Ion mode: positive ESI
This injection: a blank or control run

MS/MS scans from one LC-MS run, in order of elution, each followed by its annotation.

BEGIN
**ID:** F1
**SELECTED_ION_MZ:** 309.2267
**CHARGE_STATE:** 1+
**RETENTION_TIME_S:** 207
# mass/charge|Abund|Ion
59.0496|100|C3H7O+
117.0909|19|C6H13O2+
286.9305|8|
57.0340|3|
END
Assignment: Ion C15H33O6+, likely [M+H]+ of C15H32O6; structure open. Class: Organooxygen compounds.
Candidates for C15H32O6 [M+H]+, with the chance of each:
  PPG (5), CC(O)COC(C)COC(C)COC(C)COC(C)CO, p=0.28
  CC(O)COCC(C)OC(C)COCC(C)OC(C)CO, p=0.08
  CC(O)COC(C)COCC(C)OCC(C)OCC(C)O, p=0.04
  OCCCOCCCOCCCOCCCOCCCO, p=0.03
  something else, p=0.57

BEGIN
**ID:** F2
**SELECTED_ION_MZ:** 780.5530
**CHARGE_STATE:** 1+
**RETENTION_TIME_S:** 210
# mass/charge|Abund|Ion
184.0734|100|C5H15NO4P+
86.0966|20|C5H12N+
146.9819|13|
404.9553|3|
552.7696|3|
124.9998|3|
407.0600|3|
59.0823|2|
END
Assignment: Ion C44H79NO8P+, likely [M+H]+ of C44H78NO8P; structure open. Class: Glycerophospholipids.

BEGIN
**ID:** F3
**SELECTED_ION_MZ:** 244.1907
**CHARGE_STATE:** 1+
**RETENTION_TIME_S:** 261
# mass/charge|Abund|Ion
226.1803|100|C13H24NO2+
180.1749|34|C12H22N+
163.1480|23|C12H19+
81.0700|13|C6H9+
95.0855|12|C7H11+
107.9665|11|
181.1587|11|C12H21O+
198.1853|10|C12H24NO+
227.1841|10|
97.1010|10|C7H13+
107.0855|6|C8H11+
83.0857|5|C6H11+
173.1324|5|C13H17+
208.1694|5|C13H22NO+
131.0847|4|
121.1015|3|
93.0697|3|
67.0541|3|
55.0549|3|
97.0648|2|
69.0701|2|
END
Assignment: Ion C13H26NO3+, likely [M+H]+ of C13H25NO3; structure open.
Candidates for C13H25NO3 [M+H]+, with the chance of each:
  13-amino-13-oxotridecanoic acid, NC(=O)CCCCCCCCCCCC(=O)O (in silico), p=0.21
  something else, p=0.79

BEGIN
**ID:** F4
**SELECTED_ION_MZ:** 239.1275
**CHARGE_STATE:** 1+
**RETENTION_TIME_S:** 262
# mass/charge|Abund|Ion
105.0336|100|C7H5O+
59.0496|100|C3H7O+
163.0753|92|C10H11O2+
89.0597|63|C4H9O2+
133.0862|20|C6H13O3+
90.9767|17|
216.9516|6|
123.0800|6|C8H11O+
57.0341|5|C3H5O+
233.8412|5|
170.2151|4|
57.0701|4|C4H9+
73.0289|4|
115.0183|4|
84.9599|4|
END
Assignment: Ion C13H19O4+, likely [M+H]+ of C13H18O4; structure open.
Candidates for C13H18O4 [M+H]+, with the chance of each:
  2-[2-(2-methoxyethoxy)ethoxy]-1-phenylethanone, COCCOCCOCC(=O)c1ccccc1, p=0.14
  1-(2-hydroxypropoxy)propan-2-yl benzoate, CC(O)COCC(C)OC(=O)c1ccccc1, p=0.09
  something else, p=0.77

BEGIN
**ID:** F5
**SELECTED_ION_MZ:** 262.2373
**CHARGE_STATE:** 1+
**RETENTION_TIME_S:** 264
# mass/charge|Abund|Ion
262.2374|100|C14H32NO3+ precursor
214.2166|40|C13H28NO+
90.9766|24|
74.0603|8|C3H8NO+
122.0811|7|C4H12NO3+
88.0758|7|C4H10NO+
58.0656|5|C3H8N+
56.0499|4|C3H6N+
118.0861|3|C5H12NO2+
215.2200|2|
220.9354|2|
57.0703|2|C4H9+
244.2269|1|
86.0603|1|
END
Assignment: Composition C14H32NO3+; not identified further.
Candidates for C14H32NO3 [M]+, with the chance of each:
  CCCCCCCCCC[N+](O)(CCO)CCO (in silico), p=0.15
  something else, p=0.85

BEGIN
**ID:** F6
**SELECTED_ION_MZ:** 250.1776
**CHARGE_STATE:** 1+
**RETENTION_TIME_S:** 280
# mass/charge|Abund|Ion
250.1779|100|C13H25NNaO2+ precursor
59.0497|21|C3H7O+
224.9273|5|
226.9540|4|
57.0704|3|C4H9+
226.9249|3|
240.8368|3|
80.0968|3|
52.0813|3|
END
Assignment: Composition C13H25NNaO2+; not identified further. Another ion of the same compound would help confirm this.

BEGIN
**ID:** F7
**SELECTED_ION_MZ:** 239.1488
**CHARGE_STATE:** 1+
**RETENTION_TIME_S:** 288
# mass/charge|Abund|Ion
89.0598|100|C4H9O2+
123.0804|42|C8H11O+
133.0858|29|C6H13O3+
90.9768|25|
149.0597|9|
183.1018|9|
84.9600|8|
121.1021|8|C9H13+
67.0852|6|
191.1788|6|
63.9050|6|
57.0703|5|C4H9+
59.9720|5|
END
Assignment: Ion C10H23O6+, likely [M+H]+ of C10H22O6; structure open.
Candidates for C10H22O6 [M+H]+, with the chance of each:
  pentaethylene glycol, OCCOCCOCCOCCOCCO, p=0.30
  something else, p=0.70

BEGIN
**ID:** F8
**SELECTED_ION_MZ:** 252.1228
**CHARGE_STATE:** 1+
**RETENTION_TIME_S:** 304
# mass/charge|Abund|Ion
252.1232|100|C13H18NO4+ precursor
196.0606|97|C9H10NO4+
224.0921|92|C11H14NO4+
80.9483|18|
178.0499|5|C9H8NO3+
210.9512|4|
225.0956|3|
89.0596|3|
142.1021|3|
59.0495|3|
END
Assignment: Ion C13H18NO4+, likely [M+H]+ of C13H17NO4; structure open. Class: Pyridines and derivatives.
Candidates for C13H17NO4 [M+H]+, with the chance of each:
  CCOC(=O)c1cc(C(=O)OCC)c(C)nc1C, p=0.54
  diethyl 2-ethylpyridine-3,5-dicarboxylate, CCOC(=O)c1cnc(CC)c(C(=O)OCC)c1, p=0.08
  something else, p=0.38

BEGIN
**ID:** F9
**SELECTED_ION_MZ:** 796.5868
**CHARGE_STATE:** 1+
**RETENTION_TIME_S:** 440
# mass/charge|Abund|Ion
184.0735|100|C5H15NO4P+
146.9819|28|
86.0965|24|C5H12N+
162.9560|8|
185.0767|5|
124.9999|3|
95.0858|3|
END
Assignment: Best ion formula, uncertain: C45H83NO8P+.

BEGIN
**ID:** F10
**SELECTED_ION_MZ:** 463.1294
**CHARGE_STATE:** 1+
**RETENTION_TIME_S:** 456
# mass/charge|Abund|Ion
299.0603|100|
223.0639|61|
225.0435|61|
91.0574|15|C4H11S+
167.0554|12|
149.0455|9|
300.0623|8|
346.8376|7|
400.1020|7|
400.1526|7|C23H21F3NO2+
90.9766|6|
356.0733|6|C20H13F3NS+
154.1485|6|
95.9483|6|
68.9429|5|
END
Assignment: Composition C23H22F3N2O3S+; not identified further.

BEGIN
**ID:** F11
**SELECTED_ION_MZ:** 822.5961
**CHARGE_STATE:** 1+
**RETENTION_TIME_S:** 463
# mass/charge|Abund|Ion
184.0733|100|C5H15NO4P+
86.0965|24|C5H12N+
146.9817|20|
185.0767|6|
124.9999|3|
END
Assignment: Best ion formula, uncertain: C47H85NO8P+.

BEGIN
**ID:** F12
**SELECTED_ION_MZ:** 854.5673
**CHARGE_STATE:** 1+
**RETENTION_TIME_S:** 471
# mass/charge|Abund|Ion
146.9818|100|C2H5NaO4P+
86.0965|73|C5H12N+
671.5018|28|
184.0736|9|
81.0701|9|C6H9+
95.0857|9|C7H11+
67.0547|8|C5H7+
672.5031|8|
93.0698|7|C7H9+
69.0701|6|C5H9+
71.0732|6|
91.0543|5|C7H7+
795.4913|5|C45H73NaO8P+
79.0545|5|C6H7+
83.0857|3|
105.0702|3|
55.0548|3|
109.1011|2|
133.1010|2|
END
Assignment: Ion C48H82NNaO8P+, likely [M+Na]+ of C48H82NO8P; structure open. Class: Glycerophospholipids.

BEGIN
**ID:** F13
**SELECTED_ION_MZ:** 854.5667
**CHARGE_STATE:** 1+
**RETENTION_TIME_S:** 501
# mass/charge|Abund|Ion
146.9818|100|C2H5NaO4P+
86.0965|64|C5H12N+
671.5015|21|
184.0733|18|
95.0855|12|C7H11+
81.0701|9|C6H9+
69.0702|7|C5H9+
93.0701|7|C7H9+
67.0547|7|C5H7+
71.0733|6|
672.5016|6|
91.0544|5|C7H7+
109.1013|3|
83.0857|3|
117.0699|3|
795.4967|3|
79.0545|3|
105.0700|2|
107.0857|2|
97.1014|2|
55.0548|2|
119.0856|2|
END
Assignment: Ion C48H82NNaO8P+, likely [M+Na]+ of C48H82NO8P; structure open.
